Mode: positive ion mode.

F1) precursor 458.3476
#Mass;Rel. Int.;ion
71.0851;139;C5H11+
85.1005;140;C6H13+
89.0592;659;
112.1115;339;
121.0641;554;C8H9O+
133.0853;801;
135.0793;96;C9H11O+
147.0802;105;C10H11O+
149.0955;90;C10H13O+
154.1221;683;C9H16NO+
163.1112;110;C11H15O+
165.0903;999;C10H13O2+
177.1112;109;
177.1267;105;C12H17O+
209.1167;313;C12H17O3+
227.1266;92;C12H19O4+
291.2305;176;
315.1793;595;C16H27O6+
339.3236;155;C22H43O2+
398.3048;211;
440.3211;221;
440.3629;157;
ID: Ion formula C25H48NO6+; adduct and structure open. Retention time: 10.0 min.

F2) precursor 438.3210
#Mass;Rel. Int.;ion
121.1005;225;C9H13+
135.1163;336;C10H15+
147.1162;183;C11H15+
149.0956;236;C10H13O+
153.1268;532;C10H17O+
161.1317;408;C12H17+
163.1475;189;C12H19+
175.1474;234;C13H19+
179.1424;197;C12H19O+
185.1317;223;C14H17+
199.1475;233;C15H19+
203.1425;208;C14H19O+
283.2409;380;
318.2777;435;C21H36NO+
325.2512;370;C23H33O+
343.2619;999;C23H35O2+ (C2H9NO3 lost)
360.2882;483;C23H38NO2+ (C2H6O3 lost)
361.2724;552;C23H37O3+ (C2H7NO2 lost)
378.2987;768;C23H40NO3+ (C2H4O2 lost)
379.2833;264;C23H39O4+ (C2H5NO lost)
402.2986;584;C25H40NO3+ (2 H2O lost)
420.3084;501;C25H42NO4+ (H2O lost)
ID: Ion formula C25H44NO5+; adduct and structure open. Retention time: 10.0 min.

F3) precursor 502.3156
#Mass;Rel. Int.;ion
93.0694;49;C7H9+
112.1116;206;C7H14N+
138.0908;98;C8H12NO+
154.1221;189;C9H16NO+
180.1013;426;C10H14NO2+
198.1118;999;C10H16NO3+
199.1154;47;
250.1431;42;C14H20NO3+
290.2104;62;C18H28NO2+
308.2203;50;C18H30NO3+
380.2938;73;C26H38NO+
398.3040;338;C26H40NO2+
399.3076;44;
416.3151;41;C26H42NO3+ (C3H2O3 lost)
422.3033;41;C28H40NO2+ (CH4O4 lost)
440.3147;103;C28H42NO3+ (CH2O3 lost)
458.3252;70;C28H44NO4+ (CO2 lost)
466.2941;70;C29H40NO4+ (2 H2O lost)
484.3034;55;C29H42NO5+ (H2O lost)
502.3102;169;C29H44NO6+ (precursor)
ID: Ion formula C29H44NO6+; adduct and structure open. Retention time: 10.3 min.

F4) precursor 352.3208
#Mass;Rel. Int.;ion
67.0538;92;C5H7+
81.0694;270;C6H9+
83.0851;101;C6H11+
95.0850;387;C7H11+
97.1007;100;C7H13+
109.1007;300;C8H13+
121.1007;71;C9H13+
123.1164;212;C9H15+
135.1163;68;C10H15+
137.1319;127;C10H17+
141.1269;64;C9H17O+
149.1321;62;C11H17+
151.1476;58;C11H19+
153.1269;63;C10H17O+
161.1319;65;C12H17+
163.1476;60;C12H19+
173.1320;61;C13H17+
187.1476;59;C14H19+
299.2723;79;C22H35+ (2 H2O + NH3 lost)
307.2986;158;C21H39O+ (CH3NO lost)
317.2829;283;C22H37O+ (H2O + NH3 lost)
335.2935;999;C22H39O2+ (NH3 lost)
ID: Ion formula C22H42NO2+; adduct and structure open. Retention time: 10.3 min.

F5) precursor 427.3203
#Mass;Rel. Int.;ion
69.0694;103;C5H9+
81.0694;92;C6H9+
83.0849;90;C6H11+
95.0850;131;C7H11+
97.1008;81;C7H13+
107.0849;106;C8H11+
109.1008;159;C8H13+
121.1004;89;C9H13+
123.1161;116;C9H15+
133.1004;95;C10H13+
135.1164;99;C10H15+
147.1161;95;C11H15+
163.1476;97;C12H19+
233.1525;84;C15H21O2+
269.1899;74;C19H25O+
324.3228;81;
325.2514;512;C23H33O+
327.2306;103;C22H31O2+
391.2982;86;C28H39O+ (2 H2O lost)
409.2694;85;
409.3086;419;C28H41O2+ (H2O lost)
427.3211;999;C28H43O3+ (precursor)
ID: Ion formula C28H43O3+; adduct and structure open. Retention time: 10.3 min.

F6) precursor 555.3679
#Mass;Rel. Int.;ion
161.0958;123;C11H13O+
203.1063;107;C13H15O2+
219.1740;124;C15H23O+
225.1481;70;C13H21O3+
233.1532;999;C15H21O2+
234.1566;50;
263.1637;95;C16H23O3+
287.2365;111;C20H31O+
291.1951;109;C18H27O3+
331.2260;70;C21H31O3+
387.2160;281;C23H31O5+
485.2884;41;C29H41O6+ (C5H10 lost)
555.3721;143;C34H51O6+ (precursor)
ID: Ion formula C34H51O6+; adduct and structure open. Retention time: 10.5 min.

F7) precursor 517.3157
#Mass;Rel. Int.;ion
107.0843;49;C8H11+
109.1003;83;C8H13+
121.1003;65;C9H13+
123.0795;43;C8H11O+
125.0961;42;C8H13O+
133.0998;57;C10H13+
137.0944;44;
139.1104;45;C9H15O+
147.1157;60;C11H15+
149.0948;49;C10H13O+
157.0999;47;C12H13+
181.0480;41;C9H9O4+
191.1057;41;C12H15O2+
207.1367;72;C13H19O2+
209.1161;447;C12H17O3+
237.1110;999;C13H17O4+
291.1563;42;
293.1702;77;
461.2472;73;
ID: Ion formula C30H45O7+; adduct and structure open. Retention time: 10.5 min.

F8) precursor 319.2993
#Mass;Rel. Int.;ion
67.0539;41;C5H7+
69.0695;25;C5H9+
81.0693;135;C6H9+
83.0850;26;C6H11+
95.0849;178;C7H11+
97.1001;26;C7H13+
107.0846;41;C8H11+
109.1006;175;C8H13+
121.1006;59;C9H13+
123.1162;149;C9H15+
133.1003;24;C10H13+
135.1156;39;C10H15+
137.1316;71;C10H17+
149.1316;31;C11H17+
151.1474;47;C11H19+
161.1316;49;C12H17+
163.1472;31;C12H19+
165.1628;27;C12H21+
175.1462;27;
263.2353;26;C18H31O+ (C4H8 lost)
301.2880;147;C22H37+ (H2O lost)
319.2974;999;C22H39O+ (precursor)
ID: Ion formula C22H39O+; adduct and structure open. Class: Fatty Acyls. Retention time: 11.1 min.

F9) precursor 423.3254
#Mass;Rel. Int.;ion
81.0699;64;C6H9+
83.0850;119;C6H11+
95.0854;89;C7H11+
97.1011;61;C7H13+
107.0853;58;C8H11+
109.1012;91;C8H13+
121.1013;73;C9H13+
123.1169;80;C9H15+
135.1169;59;C10H15+
137.1324;66;C10H17+
149.1326;60;C11H17+
173.0964;70;C12H13O+
191.1078;54;
265.1583;54;C19H21O+
267.1736;158;C19H23O+
285.1852;64;
297.2213;63;
339.2312;55;C23H31O2+ (C6H12 lost)
373.2887;51;C28H37+ (CH6O2 lost)
391.2984;57;C28H39O+ (CH4O lost)
405.3129;164;C29H41O+ (H2O lost)
423.3242;999;C29H43O2+ (precursor)
ID: Ion formula C29H43O2+; adduct and structure open. Class: Steroids and steroid derivatives. Retention time: 11.1 min.

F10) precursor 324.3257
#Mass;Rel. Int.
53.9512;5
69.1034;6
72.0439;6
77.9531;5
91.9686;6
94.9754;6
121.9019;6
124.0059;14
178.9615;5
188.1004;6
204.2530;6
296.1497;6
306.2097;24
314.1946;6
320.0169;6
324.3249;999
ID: Unassigned. Retention time: 11.2 min.

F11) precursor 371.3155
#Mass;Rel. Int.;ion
89.0592;999;
91.0563;104;
101.0587;82;C5H9O2+
107.0694;96;C4H11O3+
107.0844;51;C8H11+
109.1005;57;C8H13+
118.9599;42;
121.0999;46;C9H13+
129.0543;210;C6H9O3+
133.0854;996;
147.0643;229;C6H11O4+
177.1107;169;
207.1132;43;
222.1695;57;
245.1529;56;
250.0857;46;
285.0077;96;
294.0493;58;
303.0177;59;
312.3266;52;
353.1349;54;
353.2817;109;
ID: Likely formula C22H42O4 ([M+H]+, ion C22H43O4+). Retention time: 11.3 min.

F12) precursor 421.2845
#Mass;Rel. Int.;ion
251.0807;626;C15H11N2O2+
308.1508;311;C19H20N2O2+•
309.1587;358;C19H21N2O2+
321.1626;86;
322.1617;351;
350.1977;999;C22H26N2O2+•
351.2048;53;C22H27N2O2+ (C5H10 lost)
421.2822;799;C27H37N2O2+ (precursor)
ID: Likely formula C27H36N2O2 ([M+H]+, ion C27H37N2O2+). Retention time: 11.8 min.
Possible structures for C27H36N2O2 [M+H]+ (probability): CCCCCCCCNc1ccc(NCCCCC)c2c1C(=O)c1ccccc1C2=O (in silico) 14%; 1-(2-ethylhexylamino)-4-(pentylamino)anthracene-9,10-dione, CCCCCNc1ccc(NCC(CC)CCCC)c2c1C(=O)c1ccccc1C2=O 6%; CCCCC(CC)CNc1ccc(NCCC(C)C)c2c1C(=O)c1ccccc1C2=O 4%; other 76%

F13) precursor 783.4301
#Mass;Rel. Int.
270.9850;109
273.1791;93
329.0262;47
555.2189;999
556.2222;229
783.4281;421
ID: Not annotated. Retention time: 12.1 min.

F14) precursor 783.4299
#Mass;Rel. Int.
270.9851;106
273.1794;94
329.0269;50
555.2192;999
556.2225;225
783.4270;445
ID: Unassigned. Retention time: 12.3 min.

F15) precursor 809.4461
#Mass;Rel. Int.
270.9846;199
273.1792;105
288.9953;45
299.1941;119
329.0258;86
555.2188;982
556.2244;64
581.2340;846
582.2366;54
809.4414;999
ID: Unassigned. Retention time: 12.7 min.

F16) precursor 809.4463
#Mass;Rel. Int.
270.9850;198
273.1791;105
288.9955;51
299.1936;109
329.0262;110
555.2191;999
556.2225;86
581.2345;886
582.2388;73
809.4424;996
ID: Unknown. Retention time: 12.7 min.

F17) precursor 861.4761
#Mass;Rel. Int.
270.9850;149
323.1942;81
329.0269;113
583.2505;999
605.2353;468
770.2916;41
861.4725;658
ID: Not annotated. Retention time: 12.9 min.

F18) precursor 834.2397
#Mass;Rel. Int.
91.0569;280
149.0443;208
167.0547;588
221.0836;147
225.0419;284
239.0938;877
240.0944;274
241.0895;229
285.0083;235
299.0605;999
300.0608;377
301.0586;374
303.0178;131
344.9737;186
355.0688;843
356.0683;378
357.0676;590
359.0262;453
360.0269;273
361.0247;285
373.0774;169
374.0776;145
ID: No annotation. Retention time: 13.5 min.

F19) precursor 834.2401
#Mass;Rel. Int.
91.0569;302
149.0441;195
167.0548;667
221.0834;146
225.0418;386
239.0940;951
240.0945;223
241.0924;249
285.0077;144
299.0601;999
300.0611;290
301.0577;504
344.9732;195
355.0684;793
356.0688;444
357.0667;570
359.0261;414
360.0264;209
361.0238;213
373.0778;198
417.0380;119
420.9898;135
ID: No annotation. Retention time: 13.6 min.

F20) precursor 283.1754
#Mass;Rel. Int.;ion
66.9307;44;
89.0592;999;C4H9O2+
95.9109;49;
100.9264;47;
107.0700;99;C4H11O3+
128.0715;50;
133.0855;827;C6H13O3+
135.1167;50;C10H15+
148.9808;44;
177.1114;77;C8H17O4+
192.9472;42;
218.7779;56;
241.1219;46;
241.9937;53;
255.1378;77;
274.1544;52;
ID: Ion formula C12H27O7+; adduct and structure open. Class: Organooxygen compounds. May be an in-source fragment. Retention time: 16.0 min.

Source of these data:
Source given for the study: environmental samples
Mass spectrometer: LTQ Orbitrap Elite
Material: seawater or river water
Extract: PPL solid-phase extraction
Setting: surf zone
Latitude and longitude as deposited: 32.87 N, 117.26 W
Method: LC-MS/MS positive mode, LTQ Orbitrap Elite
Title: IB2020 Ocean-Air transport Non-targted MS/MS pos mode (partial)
